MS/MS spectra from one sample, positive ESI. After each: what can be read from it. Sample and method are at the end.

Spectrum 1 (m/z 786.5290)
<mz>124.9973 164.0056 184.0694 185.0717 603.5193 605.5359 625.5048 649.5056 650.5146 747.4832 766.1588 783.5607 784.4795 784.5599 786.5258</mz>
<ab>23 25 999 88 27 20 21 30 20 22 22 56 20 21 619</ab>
Unknown. Elutes at 9.6 min.

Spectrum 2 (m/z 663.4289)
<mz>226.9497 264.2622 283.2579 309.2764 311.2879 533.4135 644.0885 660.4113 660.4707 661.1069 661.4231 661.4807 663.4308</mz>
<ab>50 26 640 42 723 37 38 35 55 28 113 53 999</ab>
Not annotated. Elutes at 9.9 min.

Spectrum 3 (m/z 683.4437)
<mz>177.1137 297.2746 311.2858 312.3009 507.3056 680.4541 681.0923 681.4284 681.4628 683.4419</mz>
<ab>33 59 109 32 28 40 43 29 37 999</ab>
Unknown. Elutes at 9.3 min.

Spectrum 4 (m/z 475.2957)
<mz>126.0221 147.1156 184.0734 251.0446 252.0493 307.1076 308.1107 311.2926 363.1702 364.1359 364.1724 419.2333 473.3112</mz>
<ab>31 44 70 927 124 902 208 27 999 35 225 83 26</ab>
C28H44O4P+; most likely C28H43O4P as [M+H]+. No structure assigned. Confidence 0.90. Elutes at 7.7 min.
Chance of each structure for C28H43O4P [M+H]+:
bis(2,4-ditert-butylphenyl) hydrogen phosphate, CC(C)(C)c1ccc(OP(=O)(O)Oc2ccc(C(C)(C)C)cc2C(C)(C)C)c(C(C)(C)C)c1, p=30%
bis(2,6-ditert-butylphenyl) hydrogen phosphate, CC(C)(C)c1cccc(C(C)(C)C)c1OP(=O)(O)Oc1c(C(C)(C)C)cccc1C(C)(C)C, p=7%
CC(C)(C)CC(C)(C)c1ccc(OP(=O)(O)Oc2ccc(C(C)(C)CC(C)(C)C)cc2)cc1, p=4%
bis(3,5-ditert-butylphenyl) hydrogen phosphate, CC(C)(C)c1cc(OP(=O)(O)Oc2cc(C(C)(C)C)cc(C(C)(C)C)c2)cc(C(C)(C)C)c1, p=3%
not listed, p=56%
Peak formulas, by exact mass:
147.1156 C11H15+
307.1076 C16H20O4P+
363.1702 C20H28O4P+
419.2333 C24H36O4P+ loss of C4H8

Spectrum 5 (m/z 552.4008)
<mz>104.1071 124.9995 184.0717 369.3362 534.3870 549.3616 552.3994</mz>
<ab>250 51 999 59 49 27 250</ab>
[M+H]+ of LPC 20:0, C28H58NO7P (rule-based lipid annotation). Elutes at 7.7 min.
Peak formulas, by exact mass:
104.1071 C5H14NO+
124.9995 C2H6O4P+
369.3362 C23H45O3+
552.3994 C28H59NO7P+ (precursor)

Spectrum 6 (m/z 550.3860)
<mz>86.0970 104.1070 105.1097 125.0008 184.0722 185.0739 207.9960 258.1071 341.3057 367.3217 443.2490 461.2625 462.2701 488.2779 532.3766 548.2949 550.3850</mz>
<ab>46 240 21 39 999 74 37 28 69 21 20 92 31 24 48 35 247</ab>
[M+H]+ of LPC 20:1, C28H56NO7P (rule-based lipid annotation). Elutes at 7.1 min.
Peak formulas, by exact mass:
86.0970 C5H12N+
104.1070 C5H14NO+
341.3057 C21H41O3+
532.3766 C28H55NO6P+ loss of H2O
550.3850 C28H57NO7P+ (precursor)

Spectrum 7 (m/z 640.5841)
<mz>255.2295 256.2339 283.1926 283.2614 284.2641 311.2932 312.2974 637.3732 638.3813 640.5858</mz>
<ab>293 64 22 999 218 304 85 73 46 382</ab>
Best ion formula, uncertain: C39H78NO5+. Elutes at 8.2 min.
Peak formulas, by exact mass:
283.2614 C18H35O2+
311.2932 C20H39O2+
640.5858 C39H78NO5+ (precursor)

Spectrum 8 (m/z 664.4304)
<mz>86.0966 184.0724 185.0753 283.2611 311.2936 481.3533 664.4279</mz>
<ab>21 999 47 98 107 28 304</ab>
Precursor ion composition C37H63NO7P+; no structure assigned. Elutes at 7.7 min.
Peak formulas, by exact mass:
283.2611 C18H35O2+
311.2936 C20H39O2+
664.4279 C37H63NO7P+ (precursor)

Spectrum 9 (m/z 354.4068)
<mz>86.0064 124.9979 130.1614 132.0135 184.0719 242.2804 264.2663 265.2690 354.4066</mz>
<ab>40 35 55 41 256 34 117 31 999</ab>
Not annotated. Elutes at 8.3 min.

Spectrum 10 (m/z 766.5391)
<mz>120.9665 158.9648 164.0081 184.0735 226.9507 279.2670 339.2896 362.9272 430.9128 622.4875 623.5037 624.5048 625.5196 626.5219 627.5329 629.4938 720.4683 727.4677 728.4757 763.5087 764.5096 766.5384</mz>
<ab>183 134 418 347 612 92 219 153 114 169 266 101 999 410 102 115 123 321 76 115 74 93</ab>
The ion is C43H77NO8P+. Confidence 0.97. Elutes at 12.2 min.
Peak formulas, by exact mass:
279.2670 C19H35O+
339.2896 C21H39O3+
625.5196 C41H69O4+
627.5329 C41H71O4+
720.4683 C41H69O8P+•
766.5384 C43H77NO8P+ (precursor)

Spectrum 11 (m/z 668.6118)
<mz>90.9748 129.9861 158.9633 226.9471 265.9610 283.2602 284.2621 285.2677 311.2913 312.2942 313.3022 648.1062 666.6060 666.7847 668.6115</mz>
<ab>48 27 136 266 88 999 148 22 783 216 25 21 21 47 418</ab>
Unknown. Elutes at 11.2 min.

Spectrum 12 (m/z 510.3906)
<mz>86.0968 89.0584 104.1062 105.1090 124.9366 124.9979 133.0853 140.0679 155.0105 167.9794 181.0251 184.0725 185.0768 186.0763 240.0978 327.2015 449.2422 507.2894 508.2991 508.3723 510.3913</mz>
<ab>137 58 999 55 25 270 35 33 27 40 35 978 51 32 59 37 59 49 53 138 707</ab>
[M+H]+ of C26H56NO6P. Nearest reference: LPC O-18:0; the fit is partial. Elutes at 7.2 min.
Peak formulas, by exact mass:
104.1062 C5H14NO+
181.0251 C5H10O5P+
240.0978 C8H19NO5P+
510.3913 C26H57NO6P+ (precursor)

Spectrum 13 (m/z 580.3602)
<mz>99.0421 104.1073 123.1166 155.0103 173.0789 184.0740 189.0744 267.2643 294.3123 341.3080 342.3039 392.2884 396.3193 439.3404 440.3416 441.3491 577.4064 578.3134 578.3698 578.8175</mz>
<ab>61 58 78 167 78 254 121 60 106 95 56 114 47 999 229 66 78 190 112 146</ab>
The ion is C28H55NO9P+. Confidence 0.98. Elutes at 7.4 min.
Peak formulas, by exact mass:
104.1073 C5H14NO+
123.1166 C9H15+
155.0103 C3H8O5P+
189.0744 C8H13O5+
439.3404 C26H47O5+
441.3491 C26H50O3P+

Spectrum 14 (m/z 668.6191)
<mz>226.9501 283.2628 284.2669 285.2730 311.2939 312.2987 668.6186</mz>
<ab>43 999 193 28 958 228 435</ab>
Best ion formula, uncertain: C41H82NO5+. Elutes at 12.1 min.
Peak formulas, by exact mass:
283.2628 C18H35O2+
311.2939 C20H39O2+
668.6186 C41H82NO5+ (precursor)

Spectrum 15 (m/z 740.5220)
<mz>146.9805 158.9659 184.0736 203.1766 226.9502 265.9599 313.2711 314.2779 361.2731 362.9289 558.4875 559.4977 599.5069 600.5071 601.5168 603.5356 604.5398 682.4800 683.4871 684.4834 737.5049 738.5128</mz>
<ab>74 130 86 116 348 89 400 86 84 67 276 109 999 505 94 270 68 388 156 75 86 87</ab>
The ion is C41H75NO8P+. Confidence 0.99. Elutes at 12.2 min.
Peak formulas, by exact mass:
361.2731 C23H37O3+
558.4875 C36H64NO3+
600.5071 C35H71NO4P+
601.5168 C39H69O4+
603.5356 C39H71O4+
682.4800 C38H69NO7P+ loss of C3H6O
683.4871 C38H70NO7P+•

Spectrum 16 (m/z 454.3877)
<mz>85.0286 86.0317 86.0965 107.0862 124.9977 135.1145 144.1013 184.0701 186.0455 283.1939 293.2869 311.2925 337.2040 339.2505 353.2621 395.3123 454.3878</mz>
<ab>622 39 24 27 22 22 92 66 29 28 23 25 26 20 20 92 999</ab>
Lipid: CAR 20:1 (C27H51NO4, [M+H]+). Double-bond position and branching are not determined. Elutes at 7.5 min.
Peak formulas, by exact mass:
85.0286 C4H5O2+
107.0862 C8H11+
144.1013 C7H14NO2+
311.2925 C20H39O2+
454.3878 C27H52NO4+ (precursor)

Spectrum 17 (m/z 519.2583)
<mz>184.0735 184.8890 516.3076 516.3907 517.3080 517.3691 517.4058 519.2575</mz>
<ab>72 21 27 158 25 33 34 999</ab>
Unknown. Elutes at 8.4 min.

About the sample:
Organism: Mus musculus
MS platform: impact
Preparation in this study: Tissue extracts analysed by C18 reversed-phase UHPLC on a Bruker maXis Impact, positive polarity LC-MS/MS.
Method: C18 RP-UHPLC positive maXis Impact
Material: uterus
Treatment: Trichomonas colonization
Tags: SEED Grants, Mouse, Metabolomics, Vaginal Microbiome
